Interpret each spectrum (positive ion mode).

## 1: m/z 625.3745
119.0859 80 C9H11+
133.1014 66 C10H13+
147.1171 64 C11H15+
159.1172 84 C12H15+
173.1328 70 C13H17+
187.1484 100 C14H19+
189.1642 92 C14H21+
201.1642 95 C15H21+
215.1796 73 C16H23+
405.3167 89 C29H41O+
-> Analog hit: a known compound | CC1(C)CCC2(C(=O)O)CCC3(C)C(=CCC4C5(C)CC(O)C(O)C(C)(COC(=O)c6cc(O)c(O)c(O)c6)C5CCC43C)C2C1O | [M+H]+ | delta -31.9898 | -O2. Ion C37H53O8+, neutral C37H52O8. The scaffold is a hypothesis. RT 5.4 min.

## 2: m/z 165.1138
83.0611 60 C4H7N2+ loss of C4H6N2
107.0609 73 C6H7N2+ loss of C2H6N2
123.0918 2
124.0873 42 C6H10N3+ loss of C2H3N
148.0872 100 C8H10N3+ loss of NH3
165.1138 84 precursor
-> The ion is C8H13N4+. RT 8.7 min.

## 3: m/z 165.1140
83.0611 61 C4H7N2+ loss of C4H6N2
107.0610 78 C6H7N2+ loss of C2H6N2
123.0923 3
124.0874 44 C6H10N3+ loss of C2H3N
148.0872 100 C8H10N3+ loss of NH3
165.1139 82 precursor
-> The ion is C8H13N4+. RT 8.9 min.

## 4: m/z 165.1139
83.0611 61 C4H7N2+ loss of C4H6N2
107.0610 72 C6H7N2+ loss of C2H6N2
123.0921 2
124.0873 46 C6H10N3+ loss of C2H3N
148.0872 100 C8H10N3+ loss of NH3
165.1138 92 precursor
-> The ion is C8H13N4+. RT 8.9 min.

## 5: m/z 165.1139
83.0611 67 C4H7N2+ loss of C4H6N2
107.0609 77 C6H7N2+ loss of C2H6N2
123.0926 2
124.0873 47 C6H10N3+ loss of C2H3N
148.0872 100 C8H10N3+ loss of NH3
165.1138 83 precursor
-> The ion is C8H13N4+. RT 9.0 min.

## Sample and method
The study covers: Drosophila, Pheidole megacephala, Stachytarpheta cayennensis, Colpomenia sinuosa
MS platform: Q Exactive
Latitude and longitude as deposited: 21.59 N, 157.96 W
Method: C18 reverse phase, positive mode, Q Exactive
Extract: methanol-water (7:3)
Project: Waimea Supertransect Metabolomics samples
